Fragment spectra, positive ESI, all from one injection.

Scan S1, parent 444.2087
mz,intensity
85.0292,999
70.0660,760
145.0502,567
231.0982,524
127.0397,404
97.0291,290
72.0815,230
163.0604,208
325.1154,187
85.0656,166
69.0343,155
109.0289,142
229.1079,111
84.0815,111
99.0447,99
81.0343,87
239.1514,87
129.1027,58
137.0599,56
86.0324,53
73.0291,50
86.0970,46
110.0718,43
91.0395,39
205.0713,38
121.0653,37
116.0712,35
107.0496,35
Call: Ion formula C17H34NO12+; adduct and structure open. Estimated probability 0.99. Retention time: 167 s.
Peak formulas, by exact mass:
  69.0343 C4H5O+
  73.0291 C3H5O2+
  81.0343 C5H5O+
  85.0292 C4H5O2+
  85.0656 C5H9O+
  97.0291 C5H5O2+
  99.0447 C5H7O2+
  109.0289 C6H5O2+
  127.0397 C6H7O3+
  137.0599 C8H9O2+
  145.0502 C6H9O4+
  163.0604 C6H11O5+
  229.1079 C11H17O5+
  325.1154 C12H21O10+ loss of C5H13NO2

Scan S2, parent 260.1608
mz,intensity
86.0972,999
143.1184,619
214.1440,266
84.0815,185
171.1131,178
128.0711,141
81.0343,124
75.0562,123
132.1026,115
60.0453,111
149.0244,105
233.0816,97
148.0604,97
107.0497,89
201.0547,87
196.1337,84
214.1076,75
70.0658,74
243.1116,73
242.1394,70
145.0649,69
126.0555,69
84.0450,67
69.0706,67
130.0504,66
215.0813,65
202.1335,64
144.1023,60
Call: C11H22N3O4+; most likely C11H21N3O4 as [M+H]+. No structure assigned. Estimated probability 0.98. Retention time: 167 s.
Peak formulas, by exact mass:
  60.0453 C2H6NO+
  69.0706 C5H9+ loss of C6H13N3O4
  70.0658 C4H8N+ loss of C7H14N2O4
  75.0562 C2H7N2O+ loss of C9H15NO3
  81.0343 C5H5O+ loss of C6H17N3O3
  84.0450 C4H6NO+ loss of C7H16N2O3
  84.0815 C5H10N+ loss of C6H12N2O4
  86.0972 C5H12N+ loss of C6H10N2O4
  107.0497 C7H7O+ loss of C4H15N3O3
  126.0555 C6H8NO2+ loss of C5H14N2O2
  128.0711 C6H10NO2+ loss of C5H12N2O2
  130.0504 C5H8NO3+ loss of C6H14N2O
  132.1026 C6H14NO2+ loss of C5H8N2O2
  143.1184 C7H15N2O+ loss of C4H7NO3
  144.1023 C7H14NO2+ loss of C4H8N2O2
  145.0649 C10H9O+ loss of CH13N3O3
  148.0604 C5H10NO4+ loss of C6H12N2
  171.1131 C8H15N2O2+ loss of C3H7NO2
  214.1076 C10H16NO4+ loss of CH6N2
Possible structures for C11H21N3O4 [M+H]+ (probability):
  Gly-Ile-Ala, CCC(C)C(NC(=O)CN)C(=O)NC(C)C(=O)O (15%)
  Gly-Leu-Ala, CC(C)CC(NC(=O)CN)C(=O)NC(C)C(=O)O (5%)
  something else (80%)

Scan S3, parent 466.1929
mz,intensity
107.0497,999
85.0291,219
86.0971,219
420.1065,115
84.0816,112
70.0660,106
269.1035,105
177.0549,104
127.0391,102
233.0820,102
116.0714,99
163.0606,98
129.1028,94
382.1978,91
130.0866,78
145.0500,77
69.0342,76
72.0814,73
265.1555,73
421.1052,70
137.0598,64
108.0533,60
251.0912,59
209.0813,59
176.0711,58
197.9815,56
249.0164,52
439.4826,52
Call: Ion formula C19H32NO12+; adduct and structure open. Class: Organooxygen compounds. Estimated probability 1.00. Retention time: 167 s.
Peak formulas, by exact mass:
  69.0342 C4H5O+
  85.0291 C4H5O2+
  107.0497 C7H7O+
  127.0391 C6H7O3+
  137.0598 C8H9O2+
  145.0500 C6H9O4+
  163.0606 C6H11O5+
  176.0711 C10H10NO2+
  177.0549 C10H9O3+
  209.0813 C11H13O4+
  233.0820 C13H13O4+
  269.1035 C13H17O6+ loss of C6H15NO6

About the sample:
Organism or sample type: Cyrtopodium glutiniferum
Acquired on: Q Exactive Plus
Preparation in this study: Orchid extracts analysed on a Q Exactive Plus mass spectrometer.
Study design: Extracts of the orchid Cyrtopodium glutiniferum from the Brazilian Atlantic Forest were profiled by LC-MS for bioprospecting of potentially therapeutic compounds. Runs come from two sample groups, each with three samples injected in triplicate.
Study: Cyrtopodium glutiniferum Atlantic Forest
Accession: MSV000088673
